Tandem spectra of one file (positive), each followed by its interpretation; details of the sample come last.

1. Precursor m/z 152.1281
[82.0653, 0.05]
[94.0652, 0.02]
[99.0806, 0.05] [C6H11O+ (loss of 2 H2O + NH3)]
[106.0654, 0.02]
[107.0493, 0.04]
[110.0602, 0.30]
[117.0911, 1.00] [C6H13O2+ (loss of H2O + NH3)]
[120.0447, 0.02]
[124.0758, 0.07]
[129.0207, 0.04]
[134.0601, 0.06]
[134.0964, 0.02]
[135.1016, 0.33] [C6H15O3+ (loss of NH3)]
Identity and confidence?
Ion C6H18NO3+, likely [M+NH4]+ of C6H14O3; structure open. Estimated probability 0.99. RT = 1.8 min.
Structure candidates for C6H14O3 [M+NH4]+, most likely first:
  Trimethylolpropane, CCC(CO)(CO)CO 0.25
  1,1'-oxydi-2-propanol, CC(O)COCC(C)O 0.13
  3-(3-hydroxypropoxy)propan-1-ol, OCCCOCCCO 0.03
  other 0.59

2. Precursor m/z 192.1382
[97.0649, 0.04]
[100.0756, 0.05] [C5H10NO+ (loss of C7H8)]
[109.0650, 0.02]
[119.0492, 0.89] [C8H7O+ (loss of C4H11N)]
[133.0646, 0.03]
[146.0602, 0.02]
[157.0863, 0.02]
[164.1073, 0.02]
[174.0904, 0.03]
[179.0570, 0.02]
[192.1383, 1.00] [precursor]
What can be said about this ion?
Ion formula C12H18NO+; adduct and structure open. Class: Benzene and substituted derivatives. Estimated probability 1.00. RT = 1.8 min

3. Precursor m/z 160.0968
[81.0701, 0.03]
[98.0965, 1.00] [C6H12N+ (loss of CH2O3)]
[113.9637, 0.03]
[142.0864, 0.35] [C7H12NO2+ (loss of H2O)]
[160.0970, 0.15] [precursor]
Which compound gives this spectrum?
Ion C7H14NO3+, likely [M+H]+ of C7H13NO3; structure open. Estimated probability 0.93. RT = 1.8 min.
Structure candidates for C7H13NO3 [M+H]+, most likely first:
  7-amino-3-oxoheptanoic acid, NCCCCC(=O)CC(=O)O 0.10
  other 0.90

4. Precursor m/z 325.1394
[110.0600, 0.06] [C6H8NO+]
[140.0707, 0.08] [C7H10NO2+]
[151.0729, 0.07]
[152.0707, 0.06] [C8H10NO2+]
[161.0962, 0.06] [C11H13O+]
[168.0657, 0.07] [C8H10NO3+]
[173.0967, 0.05] [C12H13O+]
[244.0970, 0.06] [C14H14NO3+ (loss of CH7NO3)]
[246.1129, 0.05] [C14H16NO3+ (loss of CH5NO3)]
[247.1071, 0.07] [C13H15N2O3+ (loss of C2H6O3)]
[261.1226, 0.10]
[262.1064, 0.11]
[263.1387, 0.06] [C14H19N2O3+ (loss of CH2O3)]
[279.0985, 0.08] [C13H15N2O5+ (loss of C2H6O)]
[279.1340, 0.12] [C14H19N2O4+ (loss of CH2O2)]
[280.1209, 0.11]
[289.1185, 0.20] [C15H17N2O4+ (loss of 2 H2O)]
[290.1037, 0.08]
[307.0930, 0.19]
[307.1292, 0.47] [C15H19N2O5+ (loss of H2O)]
[308.1158, 0.18]
[325.1404, 1.00] [precursor]
Best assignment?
Ion formula C15H21N2O6+; adduct and structure open. Estimated probability 0.99. RT = 1.8 min

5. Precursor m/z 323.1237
[105.0700, 0.05] [C8H9+]
[122.0599, 0.05] [C7H8NO+]
[145.1012, 0.04] [C11H13+]
[152.0713, 0.04] [C8H10NO2+]
[171.1167, 0.04] [C13H15+]
[178.0868, 0.05] [C10H12NO2+]
[232.0969, 0.04] [C13H14NO3+ (loss of C2H5NO3)]
[233.1302, 0.04]
[259.1086, 0.10] [C14H15N2O3+ (loss of CH2O2 + H2O)]
[260.0918, 0.08] [C14H14NO4+ (loss of CH5NO2)]
[261.1266, 0.06]
[262.1074, 0.04] [C14H16NO4+ (loss of CH3NO2)]
[263.1038, 0.08] [C13H15N2O4+ (loss of C2H4O2)]
[277.1182, 0.18] [C14H17N2O4+ (loss of CH2O2)]
[278.1047, 0.04]
[287.1015, 0.08]
[305.0774, 0.04]
[305.1132, 0.40] [C15H17N2O5+ (loss of H2O)]
[305.1488, 0.15]
[306.0985, 0.08]
[306.1464, 0.05]
[323.1245, 1.00] [precursor]
Which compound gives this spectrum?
Ion formula C15H19N2O6+; adduct and structure open. Estimated probability 0.99. RT = 1.8 min

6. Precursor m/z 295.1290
[95.0493, 0.03] [C6H7O+]
[109.0648, 0.03] [C7H9O+]
[110.0602, 0.03] [C6H8NO+]
[137.0953, 0.04] [C9H13O+]
[161.0958, 0.04] [C11H13O+]
[188.1070, 0.05] [C12H14NO+]
[231.1126, 0.08] [C13H15N2O2+ (loss of CH2O2 + H2O)]
[232.0977, 0.08] [C13H14NO3+ (loss of CH5NO2)]
[233.1286, 0.08] [C13H17N2O2+ (loss of CH2O3)]
[234.1128, 0.05] [C13H16NO3+ (loss of CH3NO2)]
[249.1260, 0.10]
[250.1071, 0.04] [C13H16NO4+ (loss of CH3NO)]
[250.1436, 0.03]
[251.1400, 0.05] [C13H19N2O3+ (loss of CO2)]
[259.1102, 0.08]
[260.0930, 0.06]
[277.0821, 0.04]
[277.1186, 0.38] [C14H17N2O4+ (loss of H2O)]
[277.1499, 0.06]
[277.9667, 0.05]
[278.1017, 0.09] [C14H16NO5+ (loss of NH3)]
[295.1296, 1.00] [precursor]
What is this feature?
Ion formula C14H19N2O5+; adduct and structure open. Estimated probability 1.00. RT = 1.8 min

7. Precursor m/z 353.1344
[95.0493, 0.08] [C6H7O+]
[138.0914, 0.07] [C8H12NO+]
[175.1117, 0.07] [C12H15O+]
[227.1059, 0.06] [C15H15O2+]
[246.1131, 0.08] [C14H16NO3+]
[272.0909, 0.07]
[275.1028, 0.08] [C14H15N2O4+ (loss of C2H6O3)]
[289.1154, 0.14] [C12H19NO7+•]
[290.1046, 0.09]
[291.1340, 0.15] [C15H19N2O4+ (loss of CH2O3)]
[293.1136, 0.07] [C14H17N2O5+ (loss of C2H4O2)]
[307.1286, 0.19] [C15H19N2O5+ (loss of CH2O2)]
[308.1147, 0.08]
[317.1095, 0.21]
[318.0971, 0.17] [C16H16NO6+ (loss of H2O + NH3)]
[321.1085, 0.07] [C15H17N2O6+ (loss of CH4O)]
[335.0860, 0.11]
[335.1237, 0.63] [C16H19N2O6+ (loss of H2O)]
[335.1606, 0.08]
[336.1108, 0.23]
[336.1539, 0.07]
[353.1343, 1.00] [precursor]
Annotation?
Ion formula C16H21N2O7+; adduct and structure open. Estimated probability 0.99. RT = 1.9 min

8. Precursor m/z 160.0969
[81.0701, 0.03]
[98.0965, 1.00] [C6H12N+ (loss of CH2O3)]
[142.0863, 0.36] [C7H12NO2+ (loss of H2O)]
[160.0969, 0.14] [precursor]
What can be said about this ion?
Ion C7H14NO3+, likely [M+H]+ of C7H13NO3; structure open. Estimated probability 0.93. RT = 1.9 min.
Structure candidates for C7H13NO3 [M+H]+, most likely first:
  7-amino-3-oxoheptanoic acid, NCCCCC(=O)CC(=O)O 0.10
  other 0.90

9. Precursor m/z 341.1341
[137.0598, 0.13] [C8H9O2+]
[154.0860, 0.34] [C8H12NO2+]
[189.0913, 0.16] [C12H13O2+]
[213.0912, 0.15] [C14H13O2+]
[217.0865, 0.13] [C13H13O3+]
[234.1129, 0.17] [C13H16NO3+]
[260.0915, 0.16] [C14H14NO4+ (loss of CH7NO3)]
[277.1177, 0.24] [C14H17N2O4+ (loss of CH2O2 + H2O)]
[278.1031, 0.24] [C14H16NO5+ (loss of CH5NO2)]
[279.1353, 0.13]
[281.1154, 0.14]
[288.0880, 0.14]
[295.0943, 0.13]
[295.1278, 0.24]
[296.1152, 0.20]
[305.1138, 0.38] [C15H17N2O5+ (loss of 2 H2O)]
[306.0983, 0.32] [C15H16NO6+ (loss of H2O + NH3)]
[323.0864, 0.25]
[323.1233, 0.94] [C15H19N2O6+ (loss of H2O)]
[323.1634, 0.16]
[324.1109, 0.54]
[341.1340, 1.00] [precursor]
Identity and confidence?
Ion formula C15H21N2O7+; adduct and structure open. Estimated probability 1.00. RT = 1.9 min

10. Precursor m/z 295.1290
[93.0700, 0.03] [C7H9+]
[124.0759, 0.05] [C7H10NO+]
[152.0709, 0.03] [C8H10NO2+]
[188.1073, 0.04] [C12H14NO+]
[189.0912, 0.04] [C12H13O2+]
[190.0860, 0.04] [C11H12NO2+]
[204.1019, 0.04] [C12H14NO2+ (loss of C2H5NO3)]
[231.1126, 0.06] [C13H15N2O2+ (loss of CH2O2 + H2O)]
[232.0970, 0.07] [C13H14NO3+ (loss of CH5NO2)]
[233.1298, 0.06]
[234.1126, 0.04] [C13H16NO3+ (loss of CH3NO2)]
[235.1096, 0.03]
[249.1233, 0.11] [C13H17N2O3+ (loss of CH2O2)]
[250.1077, 0.06] [C13H16NO4+ (loss of CH3NO)]
[251.1388, 0.06] [C13H19N2O3+ (loss of CO2)]
[259.1060, 0.05]
[260.0917, 0.04] [C14H14NO4+ (loss of H2O + NH3)]
[277.0812, 0.06]
[277.1185, 0.40] [C14H17N2O4+ (loss of H2O)]
[277.9670, 0.07]
[278.1037, 0.09]
[295.1297, 1.00] [precursor]
Annotation?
Ion formula C14H19N2O5+; adduct and structure open. Estimated probability 1.00. RT = 1.9 min

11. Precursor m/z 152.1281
[82.0655, 0.03]
[83.0495, 0.02]
[91.0544, 0.03]
[94.0654, 0.02]
[99.0805, 0.04]
[106.0652, 0.02]
[110.0602, 0.21]
[117.0911, 1.00] [C6H13O2+ (loss of H2O + NH3)]
[124.0758, 0.06]
[129.0205, 0.02]
[134.0602, 0.05]
[135.1016, 0.36] [C6H15O3+ (loss of NH3)]
Annotation?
Ion C6H18NO3+, likely [M+NH4]+ of C6H14O3; structure open. Estimated probability 0.99. RT = 2.0 min.
Structure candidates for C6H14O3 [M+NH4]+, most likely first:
  Trimethylolpropane, CCC(CO)(CO)CO 0.25
  1,1'-oxydi-2-propanol, CC(O)COCC(C)O 0.13
  3-(3-hydroxypropoxy)propan-1-ol, OCCCOCCCO 0.03
  other 0.59

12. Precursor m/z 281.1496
[105.0701, 0.02] [C8H9+]
[110.0601, 0.02] [C6H8NO+]
[123.0798, 0.02] [C8H11O+]
[124.0759, 0.02] [C7H10NO+]
[136.0758, 0.05] [C8H10NO+]
[157.1017, 0.02] [C12H13+]
[166.0725, 0.03]
[175.0754, 0.02] [C11H11O2+]
[192.1020, 0.02] [C11H14NO2+ (loss of C3H7NO2)]
[218.0817, 0.02] [C12H12NO3+ (loss of C2H9NO)]
[218.1188, 0.02]
[219.1146, 0.03]
[220.0974, 0.02] [C12H14NO3+ (loss of C2H7NO)]
[235.1093, 0.04]
[237.1234, 0.03] [C12H17N2O3+ (loss of C2H4O)]
[245.1289, 0.24] [C14H17N2O2+ (loss of 2 H2O)]
[246.0762, 0.02]
[263.1032, 0.09]
[263.1397, 0.22] [C14H19N2O3+ (loss of H2O)]
[264.0878, 0.02]
[264.1252, 0.04]
[281.1505, 1.00] [precursor]
Annotation?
Ion formula C14H21N2O4+; adduct and structure open. Estimated probability 0.99. RT = 2.0 min.
Structure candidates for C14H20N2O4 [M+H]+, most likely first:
  NCCCC(NC(Cc1ccccc1)C(=O)O)C(=O)O 0.15
  2,5-bis(propylamino)terephthalic acid, CCCNc1cc(C(=O)O)c(NCCC)cc1C(=O)O 0.09
  other 0.76

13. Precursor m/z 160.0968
[81.0701, 0.03]
[98.0965, 1.00] [C6H12N+ (loss of CH2O3)]
[142.0863, 0.35] [C7H12NO2+ (loss of H2O)]
[160.0969, 0.15] [precursor]
Annotation?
Ion C7H14NO3+, likely [M+H]+ of C7H13NO3; structure open. Estimated probability 0.93. RT = 2.0 min.
Structure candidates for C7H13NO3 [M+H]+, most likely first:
  7-amino-3-oxoheptanoic acid, NCCCCC(=O)CC(=O)O 0.10
  other 0.90

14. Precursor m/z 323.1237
[95.0493, 0.05] [C6H7O+]
[122.0597, 0.09] [C7H8NO+]
[124.0757, 0.04] [C7H10NO+]
[151.0755, 0.04] [C9H11O2+]
[188.1070, 0.04] [C12H14NO+]
[216.1016, 0.05] [C13H14NO2+]
[232.0972, 0.04] [C13H14NO3+ (loss of C2H5NO3)]
[233.1286, 0.04] [C13H17N2O2+ (loss of C2H2O4)]
[234.1124, 0.05] [C13H16NO3+ (loss of C2H3NO3)]
[259.1075, 0.07] [C14H15N2O3+ (loss of CH2O2 + H2O)]
[260.0923, 0.06] [C14H14NO4+ (loss of CH5NO2)]
[261.1241, 0.07] [C14H17N2O3+ (loss of CH2O3)]
[263.1029, 0.06] [C13H15N2O4+ (loss of C2H4O2)]
[277.1187, 0.13] [C14H17N2O4+ (loss of CH2O2)]
[278.1028, 0.07] [C14H16NO5+ (loss of CH3NO)]
[287.1026, 0.14] [C15H15N2O4+ (loss of 2 H2O)]
[288.0871, 0.04] [C15H14NO5+ (loss of H2O + NH3)]
[305.1135, 0.41] [C15H17N2O5+ (loss of H2O)]
[305.1485, 0.09]
[306.0994, 0.10]
[306.1404, 0.06]
[323.1241, 1.00] [precursor]
Identity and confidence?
Ion formula C15H19N2O6+; adduct and structure open. Estimated probability 0.99. RT = 2.0 min

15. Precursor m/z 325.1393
[140.0708, 0.03] [C7H10NO2+]
[152.0708, 0.04] [C8H10NO2+]
[173.0964, 0.04] [C12H13O+]
[201.0909, 0.04] [C13H13O2+]
[216.1019, 0.05] [C13H14NO2+]
[218.1178, 0.04] [C13H16NO2+]
[220.0974, 0.04] [C12H14NO3+]
[244.0974, 0.05] [C14H14NO3+ (loss of CH7NO3)]
[261.1234, 0.09] [C14H17N2O3+ (loss of CH2O2 + H2O)]
[262.1068, 0.09] [C14H16NO4+ (loss of CH5NO2)]
[263.1393, 0.04] [C14H19N2O3+ (loss of CH2O3)]
[279.0977, 0.04] [C13H15N2O5+ (loss of C2H6O)]
[279.1340, 0.11] [C14H19N2O4+ (loss of CH2O2)]
[280.1155, 0.08]
[289.0804, 0.03]
[289.1178, 0.20] [C15H17N2O4+ (loss of 2 H2O)]
[290.1045, 0.04]
[293.1139, 0.05] [C14H17N2O5+ (loss of CH4O)]
[307.0921, 0.11]
[307.1291, 0.45] [C15H19N2O5+ (loss of H2O)]
[308.1164, 0.13]
[325.1403, 1.00] [precursor]
What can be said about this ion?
Ion formula C15H21N2O6+; adduct and structure open. Estimated probability 0.99. RT = 2.0 min

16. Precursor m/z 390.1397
[217.0858, 0.21] [C13H13O3+]
[219.1008, 0.24] [C13H15O3+]
[229.0854, 0.25] [C14H13O3+]
[245.0806, 0.27] [C14H13O4+]
[247.0970, 0.24] [C14H15O4+]
[263.0916, 0.38] [C14H15O5+]
[273.0765, 0.24] [C15H13O5+]
[273.1101, 0.27]
[291.0867, 0.62] [C15H15O6+ (loss of CH9NO4)]
[291.1230, 0.29]
[309.0603, 0.23] [C14H13O8+ (loss of C2H11NO2)]
[309.0970, 0.77] [C15H17O7+ (loss of CH7NO3)]
[319.0815, 0.43] [C16H15O7+ (loss of H9NO3)]
[319.1173, 0.34]
[327.1082, 0.31] [C15H19O8+ (loss of CH5NO2)]
[337.0537, 0.22]
[337.0920, 0.94] [C16H17O8+ (loss of 2 H2O + NH3)]
[337.1292, 0.31]
[355.0655, 0.26]
[355.1028, 1.00] [C16H19O9+ (loss of H2O + NH3)]
[355.1403, 0.22]
[373.1111, 0.37]
Identity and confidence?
Ion C16H24NO10+, likely [M+NH4]+ of C16H20O10; structure open. Estimated probability 0.98. RT = 2.1 min

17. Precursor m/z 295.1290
[110.0601, 0.04] [C6H8NO+]
[124.0758, 0.06] [C7H10NO+]
[138.0916, 0.05] [C8H12NO+]
[161.0963, 0.04] [C11H13O+]
[190.0865, 0.04] [C11H12NO2+]
[231.1142, 0.05]
[232.0973, 0.09] [C13H14NO3+ (loss of CH5NO2)]
[233.0918, 0.04] [C12H13N2O3+ (loss of C2H6O2)]
[233.1285, 0.07] [C13H17N2O2+ (loss of CH2O3)]
[234.1136, 0.05] [C13H16NO3+ (loss of CH3NO2)]
[235.1103, 0.06]
[249.1246, 0.10]
[250.1080, 0.06] [C13H16NO4+ (loss of CH3NO)]
[251.1393, 0.06] [C13H19N2O3+ (loss of CO2)]
[259.1106, 0.07]
[260.0919, 0.04] [C14H14NO4+ (loss of H2O + NH3)]
[277.0819, 0.06]
[277.1186, 0.35] [C14H17N2O4+ (loss of H2O)]
[277.1515, 0.05]
[277.9686, 0.08]
[278.1038, 0.12]
[295.1293, 1.00] [precursor]
Best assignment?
Ion formula C14H19N2O5+; adduct and structure open. Estimated probability 1.00. RT = 2.1 min

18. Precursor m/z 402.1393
[201.0911, 0.17] [C13H13O2+]
[213.0909, 0.17] [C14H13O2+]
[231.1013, 0.19] [C14H15O3+]
[257.0815, 0.23] [C15H13O4+]
[259.0953, 0.19]
[275.0916, 0.32] [C15H15O5+]
[285.0757, 0.16] [C16H13O5+]
[285.1121, 0.19]
[293.1023, 0.17] [C15H17O6+]
[303.0860, 0.42] [C16H15O6+ (loss of CH9NO4)]
[303.1227, 0.32]
[321.0601, 0.18] [C15H13O8+ (loss of C2H11NO2)]
[321.0975, 0.48] [C16H17O7+ (loss of CH7NO3)]
[331.0811, 0.32] [C17H15O7+ (loss of H9NO3)]
[331.1182, 0.21]
[339.1089, 0.30]
[349.0915, 0.69] [C17H17O8+ (loss of 2 H2O + NH3)]
[349.1293, 0.36]
[367.0646, 0.16]
[367.1031, 1.00] [C17H19O9+ (loss of H2O + NH3)]
[367.1401, 0.19]
[385.1137, 0.41] [C17H21O10+ (loss of NH3)]
Identity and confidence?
Ion C17H24NO10+, likely [M+NH4]+ of C17H20O10; structure open. Estimated probability 0.99. RT = 2.1 min

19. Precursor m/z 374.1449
[177.0913, 0.17] [C11H13O2+]
[201.0907, 0.18] [C13H13O2+]
[203.1065, 0.20] [C13H15O2+]
[205.0858, 0.19] [C12H13O3+]
[229.0868, 0.20] [C14H13O3+]
[231.1019, 0.20] [C14H15O3+]
[247.0969, 0.41] [C14H15O4+]
[257.0810, 0.23] [C15H13O4+]
[275.0920, 0.39] [C15H15O5+ (loss of CH9NO4)]
[275.1275, 0.15]
[293.0663, 0.24] [C14H13O7+ (loss of C2H11NO2)]
[293.1028, 0.54] [C15H17O6+ (loss of CH7NO3)]
[303.0867, 0.41] [C16H15O6+ (loss of H9NO3)]
[303.1225, 0.16]
[311.0765, 0.21] [C14H15O8+ (loss of C2H9NO)]
[311.1141, 0.29]
[321.0610, 0.14]
[321.0971, 0.66] [C16H17O7+ (loss of 2 H2O + NH3)]
[321.1328, 0.22]
[339.0710, 0.33]
[339.1085, 1.00] [C16H19O8+ (loss of H2O + NH3)]
[357.1197, 0.40]
What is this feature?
Ion C16H24NO9+, likely [M+NH4]+ of C16H20O9; structure open. Estimated probability 0.99. RT = 2.1 min

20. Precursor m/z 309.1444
[110.0600, 0.04] [C6H8NO+]
[124.0758, 0.06] [C7H10NO+]
[174.0913, 0.03] [C11H12NO+]
[202.0861, 0.03] [C12H12NO2+]
[204.1023, 0.04] [C12H14NO2+]
[218.1177, 0.03] [C13H16NO2+ (loss of C2H5NO3)]
[220.0968, 0.04] [C12H14NO3+ (loss of C3H7NO2)]
[245.1271, 0.04]
[246.1119, 0.05] [C14H16NO3+ (loss of CH5NO2)]
[247.1079, 0.05] [C13H15N2O3+ (loss of C2H6O2)]
[248.1292, 0.03] [C14H18NO3+ (loss of CH3NO2)]
[263.1046, 0.08]
[263.1404, 0.07]
[264.1257, 0.04]
[273.0899, 0.05]
[273.1242, 0.05] [C15H17N2O3+ (loss of 2 H2O)]
[274.1069, 0.03] [C15H16NO4+ (loss of H2O + NH3)]
[291.0977, 0.21]
[291.1336, 0.35] [C15H19N2O4+ (loss of H2O)]
[292.0817, 0.05]
[292.1215, 0.09]
[309.1455, 1.00] [precursor]
Best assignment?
Ion formula C15H21N2O5+; adduct and structure open. Estimated probability 0.99. RT = 2.1 min

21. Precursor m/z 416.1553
[227.1078, 0.23] [C15H15O2+]
[229.0862, 0.22]
[245.0808, 0.22]
[271.0969, 0.26] [C16H15O4+]
[275.0918, 0.22] [C15H15O5+]
[289.0713, 0.23] [C15H13O6+]
[289.1075, 0.36] [C16H17O5+]
[299.0919, 0.30] [C17H15O5+]
[317.0653, 0.20] [C16H13O7+ (loss of C2H13NO3)]
[317.1021, 0.70] [C17H17O6+ (loss of CH9NO4)]
[335.0764, 0.42] [C16H15O8+ (loss of C2H11NO2)]
[335.1136, 0.50] [C17H19O7+ (loss of CH7NO3)]
[345.0973, 0.49] [C18H17O7+ (loss of H9NO3)]
[345.1339, 0.20]
[353.0839, 0.33]
[353.1226, 0.22] [C17H21O8+ (loss of CH5NO2)]
[363.0702, 0.32]
[363.1082, 0.82] [C18H19O8+ (loss of 2 H2O + NH3)]
[381.0807, 0.63]
[381.1192, 1.00] [C18H21O9+ (loss of H2O + NH3)]
[399.1348, 0.44]
[416.1598, 0.22] [precursor]
Best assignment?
Ion C18H26NO10+, likely [M+NH4]+ of C18H22O10; structure open. Estimated probability 0.99. RT = 2.1 min

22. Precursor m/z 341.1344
[124.0758, 0.16] [C7H10NO+]
[145.1012, 0.12] [C11H13+]
[159.0806, 0.14] [C11H11O+]
[173.0959, 0.13] [C12H13O+]
[189.0912, 0.19] [C12H13O2+]
[232.0975, 0.13] [C13H14NO3+]
[236.0922, 0.13] [C12H14NO4+]
[259.1066, 0.16]
[260.0928, 0.16] [C14H14NO4+ (loss of CH7NO3)]
[261.1316, 0.38]
[277.1196, 0.23]
[278.1033, 0.36] [C14H16NO5+ (loss of CH5NO2)]
[281.1134, 0.14] [C13H17N2O5+ (loss of C2H4O2)]
[295.1286, 0.25] [C14H19N2O5+ (loss of CH2O2)]
[296.1157, 0.18]
[305.1103, 0.31]
[306.0983, 0.46] [C15H16NO6+ (loss of H2O + NH3)]
[323.0886, 0.13]
[323.1235, 0.87] [C15H19N2O6+ (loss of H2O)]
[323.1601, 0.15]
[324.1058, 0.52]
[341.1347, 1.00] [precursor]
Identity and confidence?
Ion formula C15H21N2O7+; adduct and structure open. Estimated probability 0.99. RT = 2.1 min

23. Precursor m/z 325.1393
[123.0797, 0.05] [C8H11O+]
[154.0862, 0.06] [C8H12NO2+]
[173.0964, 0.05] [C12H13O+]
[189.0912, 0.05] [C12H13O2+]
[216.1019, 0.05] [C13H14NO2+]
[218.1181, 0.05] [C13H16NO2+]
[220.0971, 0.05] [C12H14NO3+]
[246.1125, 0.06] [C14H16NO3+ (loss of CH5NO3)]
[247.1068, 0.05]
[261.1227, 0.11] [C14H17N2O3+ (loss of CH2O2 + H2O)]
[262.1067, 0.10] [C14H16NO4+ (loss of CH5NO2)]
[263.1031, 0.06] [C13H15N2O4+ (loss of C2H6O2)]
[265.1178, 0.07] [C13H17N2O4+ (loss of C2H4O2)]
[279.0983, 0.05] [C13H15N2O5+ (loss of C2H6O)]
[279.1342, 0.13] [C14H19N2O4+ (loss of CH2O2)]
[280.1154, 0.08]
[289.1177, 0.14] [C15H17N2O4+ (loss of 2 H2O)]
[290.1010, 0.07]
[307.0925, 0.13]
[307.1292, 0.54] [C15H19N2O5+ (loss of H2O)]
[308.1145, 0.18]
[325.1403, 1.00] [precursor]
Identity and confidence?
Ion formula C15H21N2O6+; adduct and structure open. Estimated probability 0.99. RT = 2.1 min

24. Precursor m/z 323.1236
[110.0601, 0.05] [C6H8NO+]
[124.0756, 0.05] [C7H10NO+]
[136.0761, 0.05] [C8H10NO+]
[189.0909, 0.05] [C12H13O2+]
[216.1024, 0.05] [C13H14NO2+]
[232.0975, 0.06] [C13H14NO3+ (loss of C2H5NO3)]
[233.1293, 0.06] [C13H17N2O2+ (loss of C2H2O4)]
[234.1123, 0.05] [C13H16NO3+ (loss of C2H3NO3)]
[259.1069, 0.12]
[260.0928, 0.05] [C14H14NO4+ (loss of CH5NO2)]
[261.1231, 0.07] [C14H17N2O3+ (loss of CH2O3)]
[263.1019, 0.07] [C13H15N2O4+ (loss of C2H4O2)]
[277.1186, 0.17] [C14H17N2O4+ (loss of CH2O2)]
[278.1025, 0.07] [C14H16NO5+ (loss of CH3NO)]
[279.1344, 0.05] [C14H19N2O4+ (loss of CO2)]
[287.1015, 0.08]
[291.0978, 0.06] [C14H15N2O5+ (loss of CH4O)]
[305.1134, 0.44] [C15H17N2O5+ (loss of H2O)]
[305.1493, 0.17]
[306.0994, 0.08]
[306.1448, 0.09]
[323.1242, 1.00] [precursor]
What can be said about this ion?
Ion formula C15H19N2O6+; adduct and structure open. Estimated probability 0.99. RT = 2.1 min

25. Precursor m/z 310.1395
[82.0652, 0.03] [C5H8N+]
[87.0557, 0.02] [C3H7N2O+]
[120.0809, 0.09] [C8H10N+]
[153.0552, 0.03] [C8H9O3+]
[162.0922, 0.03] [C10H12NO+]
[166.0868, 0.02] [C9H12NO2+]
[193.1340, 0.02] [C11H17N2O+]
[204.1033, 0.02]
[207.1129, 0.18] [C11H15N2O2+]
[235.1089, 0.02] [C12H15N2O3+ (loss of C2H5NO2)]
[246.1135, 0.03]
[247.1111, 0.02]
[264.0886, 0.02]
[264.1346, 0.46] [C13H18N3O3+ (loss of CH2O2)]
[265.1197, 0.05]
[274.1085, 0.03]
[292.0848, 0.02]
[292.1174, 0.06]
[292.1594, 0.02]
[293.1133, 0.14] [C14H17N2O5+ (loss of NH3)]
[293.1470, 0.03]
[310.1403, 1.00] [precursor]
Annotation?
Ion C14H20N3O5+, likely [M+H]+ of C14H19N3O5; structure open. Estimated probability 0.91. RT = 2.1 min

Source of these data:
Source given for the study: environmental samples
MS platform: Q Exactive
Study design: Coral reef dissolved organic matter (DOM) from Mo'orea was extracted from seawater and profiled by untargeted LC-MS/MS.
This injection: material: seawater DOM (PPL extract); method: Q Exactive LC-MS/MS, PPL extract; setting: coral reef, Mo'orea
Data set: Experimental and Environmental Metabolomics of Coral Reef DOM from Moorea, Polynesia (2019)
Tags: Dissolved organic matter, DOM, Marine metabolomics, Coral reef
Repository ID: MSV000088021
